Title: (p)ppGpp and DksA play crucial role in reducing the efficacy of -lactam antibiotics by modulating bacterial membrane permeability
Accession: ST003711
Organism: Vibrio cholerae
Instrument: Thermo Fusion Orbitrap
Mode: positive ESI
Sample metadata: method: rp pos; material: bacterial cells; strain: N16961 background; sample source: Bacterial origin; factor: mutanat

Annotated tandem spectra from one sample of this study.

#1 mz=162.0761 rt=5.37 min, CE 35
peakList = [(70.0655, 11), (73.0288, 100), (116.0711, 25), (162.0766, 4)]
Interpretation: The ion is C6H12NO4+. Estimated probability 0.99.
Assigned peaks: 70.0655 C4H8N+ | 73.0288 C3H5O2+ | 116.0711 C5H10NO2+ | 162.0766 C6H12NO4+ (precursor)

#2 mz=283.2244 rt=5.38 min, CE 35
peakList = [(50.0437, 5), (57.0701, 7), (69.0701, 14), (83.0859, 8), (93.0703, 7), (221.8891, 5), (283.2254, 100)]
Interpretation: Ion C15H32NaO3+, likely [M+Na]+ of C15H32O3; structure open. This ion alone may not settle the call. Estimated probability 0.90.
Assigned peaks: 57.0701 C4H9+ | 69.0701 C5H9+ | 83.0859 C6H11+ | 93.0703 C7H9+ | 283.2254 C15H32NaO3+ (precursor)

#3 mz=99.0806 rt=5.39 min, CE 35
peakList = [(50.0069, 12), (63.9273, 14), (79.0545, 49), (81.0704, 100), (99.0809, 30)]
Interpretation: The ion is C6H11O+. Estimated probability 1.00.
Assigned peaks: 81.0704 C6H9+ | 99.0809 C6H11O+ (precursor)
Structure candidates for C6H10O [M+H]+, most likely first: Cyclohexanone, O=C1CCCCC1: 0.07 | spiro[2.3]hexan-6-ol, OC1CCC12CC2: 0.06 | other: 0.87

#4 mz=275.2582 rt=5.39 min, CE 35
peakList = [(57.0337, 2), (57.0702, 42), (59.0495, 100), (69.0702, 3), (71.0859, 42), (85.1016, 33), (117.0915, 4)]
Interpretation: Ion C16H35O3+, likely [M+H]+ of C16H34O3; structure open. Estimated probability 0.99.
Assigned peaks: 57.0702 C4H9+ | 59.0495 C3H7O+ | 71.0859 C5H11+ | 85.1016 C6H13+ | 117.0915 C6H13O2+
Structure candidates for C16H34O3 [M+H]+, most likely first: 1-(1-decoxypropan-2-yloxy)propan-2-ol, CCCCCCCCCCOCC(C)OCC(C)O: 0.11 | CC(C)CCCC(C)CCOCC(C)OCC(C)O (in silico): 0.08 | other: 0.81

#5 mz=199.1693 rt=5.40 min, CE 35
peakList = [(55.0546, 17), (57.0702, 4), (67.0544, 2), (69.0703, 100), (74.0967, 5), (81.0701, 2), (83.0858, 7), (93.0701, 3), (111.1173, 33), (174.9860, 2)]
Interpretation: The ion is C12H23O2+. Estimated probability 1.00.
Assigned peaks: 55.0546 C4H7+ | 57.0702 C4H9+ | 69.0703 C5H9+ | 83.0858 C6H11+ | 111.1173 C8H15+

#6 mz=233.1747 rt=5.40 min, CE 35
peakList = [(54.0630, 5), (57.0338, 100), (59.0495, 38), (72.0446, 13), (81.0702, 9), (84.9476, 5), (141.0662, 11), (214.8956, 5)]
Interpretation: The ion is C12H25O4+. Estimated probability 0.98.
Assigned peaks: 57.0338 C3H5O+ | 59.0495 C3H7O+ | 81.0702 C6H9+
Structure candidates, most likely first: C=CCOCC(C)OCC(C)OCC(C)O as [M+H]+: 0.05 | Tetrapropylene glycol, CC(O)COC(C)COC(C)COC(C)CO as [M+H-H2O]+: 0.05 | other: 0.90

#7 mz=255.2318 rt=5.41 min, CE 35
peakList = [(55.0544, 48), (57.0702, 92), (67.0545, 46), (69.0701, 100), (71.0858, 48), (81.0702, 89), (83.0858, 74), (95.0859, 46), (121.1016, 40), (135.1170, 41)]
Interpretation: The ion is C16H31O2+. Estimated probability 1.00.
Assigned peaks: 55.0544 C4H7+ | 57.0702 C4H9+ | 67.0545 C5H7+ | 69.0701 C5H9+ | 71.0858 C5H11+ | 81.0702 C6H9+ | 83.0858 C6H11+ | 95.0859 C7H11+ | 121.1016 C9H13+ | 135.1170 C10H15+

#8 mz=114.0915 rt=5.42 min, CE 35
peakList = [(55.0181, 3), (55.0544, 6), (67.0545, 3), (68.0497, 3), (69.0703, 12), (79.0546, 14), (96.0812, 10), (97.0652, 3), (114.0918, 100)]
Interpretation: The ion is C6H12NO+. Estimated probability 1.00.
Assigned peaks: 55.0181 C3H3O+ | 55.0544 C4H7+ | 67.0545 C5H7+ | 68.0497 C4H6N+ | 69.0703 C5H9+ | 79.0546 C6H7+ | 96.0812 C6H10N+ | 97.0652 C6H9O+ | 114.0918 C6H12NO+ (precursor)
